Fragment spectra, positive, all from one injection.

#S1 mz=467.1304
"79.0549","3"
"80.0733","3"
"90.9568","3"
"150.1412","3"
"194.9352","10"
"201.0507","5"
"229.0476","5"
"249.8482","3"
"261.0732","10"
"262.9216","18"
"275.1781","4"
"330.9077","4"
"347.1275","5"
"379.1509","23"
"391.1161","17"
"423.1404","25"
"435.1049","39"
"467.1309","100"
Ion formula C23H24NaO9+; adduct and structure open. May be an in-source fragment. (p = 0.97). Retention time: 348 s.

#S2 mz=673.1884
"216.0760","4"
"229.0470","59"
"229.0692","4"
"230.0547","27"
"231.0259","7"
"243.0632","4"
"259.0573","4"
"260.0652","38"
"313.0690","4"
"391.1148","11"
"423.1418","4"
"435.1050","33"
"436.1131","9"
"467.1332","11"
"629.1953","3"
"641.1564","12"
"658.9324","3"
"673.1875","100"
Ion C34H34NaO13+, likely [M+Na]+ of C34H34O13; structure open. (p = 0.91). Retention time: 351 s.

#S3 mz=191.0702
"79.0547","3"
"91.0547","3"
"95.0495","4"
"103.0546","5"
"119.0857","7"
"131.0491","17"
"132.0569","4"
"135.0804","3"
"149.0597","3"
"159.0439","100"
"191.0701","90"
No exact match. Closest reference: Sinapyl alcohol, COc1cc(C=CCO)cc(OC)c1O ([M+H-H2O]+ 193.0859), shifted by -2.0157 (-H2). That gives C11H11O3+. The formula is firmer than the structure. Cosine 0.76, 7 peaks. Retention time: 352 s.

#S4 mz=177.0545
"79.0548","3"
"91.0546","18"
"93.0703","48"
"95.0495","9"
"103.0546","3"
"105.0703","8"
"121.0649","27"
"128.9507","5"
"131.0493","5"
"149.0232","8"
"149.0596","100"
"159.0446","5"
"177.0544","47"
Ion formula C10H9O3+; adduct and structure open. Likely class: Benzofurans. (p = 1.00). Retention time: 352 s.

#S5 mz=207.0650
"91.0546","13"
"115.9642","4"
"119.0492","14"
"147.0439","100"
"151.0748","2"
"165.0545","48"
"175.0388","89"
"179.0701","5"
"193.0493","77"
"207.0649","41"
Ion formula C11H11O4+; adduct and structure open. (p = 1.00). Retention time: 353 s.

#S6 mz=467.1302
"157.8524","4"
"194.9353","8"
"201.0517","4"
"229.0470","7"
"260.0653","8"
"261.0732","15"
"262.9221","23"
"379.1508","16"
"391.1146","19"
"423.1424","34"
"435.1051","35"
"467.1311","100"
Ion formula C23H24NaO9+; adduct and structure open. May be an in-source fragment. (p = 0.97). Retention time: 354 s.

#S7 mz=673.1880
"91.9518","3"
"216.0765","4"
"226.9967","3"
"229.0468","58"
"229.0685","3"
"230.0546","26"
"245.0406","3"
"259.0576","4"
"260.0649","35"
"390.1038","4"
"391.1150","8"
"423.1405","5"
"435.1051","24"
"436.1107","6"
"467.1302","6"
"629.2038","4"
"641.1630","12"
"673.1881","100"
Ion C34H34NaO13+, likely [M+Na]+ of C34H34O13; structure open. (p = 0.91). Retention time: 356 s.

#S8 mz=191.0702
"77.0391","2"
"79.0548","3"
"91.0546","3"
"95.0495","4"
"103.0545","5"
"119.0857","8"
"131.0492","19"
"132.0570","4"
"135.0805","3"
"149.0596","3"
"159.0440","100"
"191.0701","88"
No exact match. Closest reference: Sinapyl alcohol, COc1cc(C=CCO)cc(OC)c1O ([M+H-H2O]+ 193.0859), shifted by -2.0157 (-H2). That gives C11H11O3+. Treat the relationship as a lead only. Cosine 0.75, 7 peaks. Retention time: 357 s.

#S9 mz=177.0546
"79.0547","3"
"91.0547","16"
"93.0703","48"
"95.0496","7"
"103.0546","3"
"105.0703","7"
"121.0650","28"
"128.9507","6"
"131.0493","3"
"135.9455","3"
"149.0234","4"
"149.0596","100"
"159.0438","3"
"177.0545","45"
Ion formula C10H9O3+; adduct and structure open. Likely class: Benzofurans. (p = 1.00). Retention time: 357 s.

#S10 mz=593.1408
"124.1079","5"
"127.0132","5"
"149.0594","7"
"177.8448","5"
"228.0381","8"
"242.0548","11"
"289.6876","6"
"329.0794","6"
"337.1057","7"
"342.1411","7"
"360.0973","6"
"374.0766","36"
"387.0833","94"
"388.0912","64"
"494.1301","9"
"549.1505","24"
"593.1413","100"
Unassigned. Retention time: 358 s.

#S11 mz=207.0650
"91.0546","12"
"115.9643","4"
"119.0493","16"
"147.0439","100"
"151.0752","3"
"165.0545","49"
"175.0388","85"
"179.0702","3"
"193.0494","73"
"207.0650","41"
Ion formula C11H11O4+; adduct and structure open. (p = 1.00). Retention time: 358 s.

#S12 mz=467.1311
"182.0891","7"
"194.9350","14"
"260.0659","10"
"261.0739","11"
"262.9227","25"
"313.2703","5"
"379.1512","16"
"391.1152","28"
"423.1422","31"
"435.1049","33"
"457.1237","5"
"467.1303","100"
Ion C23H24NaO9+, likely [M+Na]+ of C23H24O9; structure open. (p = 0.94). Retention time: 360 s.

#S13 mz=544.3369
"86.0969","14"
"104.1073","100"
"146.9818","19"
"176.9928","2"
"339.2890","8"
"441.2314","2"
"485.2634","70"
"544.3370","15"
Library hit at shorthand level: LPC 18:1 | C26H52NO7P | [M+Na]+. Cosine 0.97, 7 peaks. Retention time: 361 s.

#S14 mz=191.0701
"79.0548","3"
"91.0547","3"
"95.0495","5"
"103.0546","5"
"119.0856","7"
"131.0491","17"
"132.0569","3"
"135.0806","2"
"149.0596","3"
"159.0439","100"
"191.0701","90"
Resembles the [M+H-H2O]+ spectrum of Sinapyl alcohol (COc1cc(C=CCO)cc(OC)c1O, m/z 193.0859); the precursor differs by -H2. Ion formula C11H11O3+. The scaffold is a hypothesis. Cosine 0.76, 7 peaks. Retention time: 363 s.

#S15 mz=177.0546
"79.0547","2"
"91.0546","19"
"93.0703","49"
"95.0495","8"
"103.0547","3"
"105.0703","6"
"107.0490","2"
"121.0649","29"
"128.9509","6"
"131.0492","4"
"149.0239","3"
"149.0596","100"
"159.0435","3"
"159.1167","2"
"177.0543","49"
Ion formula C10H9O3+; adduct and structure open. (p = 1.00). Retention time: 363 s.

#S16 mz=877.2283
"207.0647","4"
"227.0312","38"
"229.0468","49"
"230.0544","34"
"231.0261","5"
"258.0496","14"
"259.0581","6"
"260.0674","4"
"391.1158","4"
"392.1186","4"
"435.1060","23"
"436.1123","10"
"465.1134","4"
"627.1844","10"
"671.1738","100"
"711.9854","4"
Not annotated. Retention time: 363 s.

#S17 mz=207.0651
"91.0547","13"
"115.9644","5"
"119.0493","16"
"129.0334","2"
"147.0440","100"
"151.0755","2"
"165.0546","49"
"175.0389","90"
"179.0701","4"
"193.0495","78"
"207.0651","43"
Ion formula C11H11O4+; adduct and structure open. (p = 1.00). Retention time: 364 s.

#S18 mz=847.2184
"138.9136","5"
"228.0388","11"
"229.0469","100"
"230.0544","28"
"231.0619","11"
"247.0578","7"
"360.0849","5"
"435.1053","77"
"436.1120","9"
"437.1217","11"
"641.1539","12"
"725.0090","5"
No annotation. Retention time: 364 s.

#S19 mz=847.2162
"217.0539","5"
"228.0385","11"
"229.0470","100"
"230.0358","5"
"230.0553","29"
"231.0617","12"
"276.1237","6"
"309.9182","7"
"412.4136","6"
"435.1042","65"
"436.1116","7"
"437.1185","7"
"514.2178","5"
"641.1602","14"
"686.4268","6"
Unknown. Retention time: 364 s.

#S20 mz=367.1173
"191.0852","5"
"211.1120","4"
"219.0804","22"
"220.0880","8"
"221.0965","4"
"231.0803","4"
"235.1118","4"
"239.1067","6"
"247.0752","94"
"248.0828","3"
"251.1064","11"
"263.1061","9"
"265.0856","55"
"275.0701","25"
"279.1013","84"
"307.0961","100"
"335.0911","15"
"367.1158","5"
Ion formula C21H19O6+; adduct and structure open. (p = 1.00). Retention time: 365 s.

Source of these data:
Organism: Stachytarpheta cayennensis
MS platform: Q Exactive
Sample: material: plant; latitude and longitude as deposited: 21.64 N, 158.06 W; method: C18 reverse phase, positive mode, Q Exactive; extract: methanol-water (4:1)
Data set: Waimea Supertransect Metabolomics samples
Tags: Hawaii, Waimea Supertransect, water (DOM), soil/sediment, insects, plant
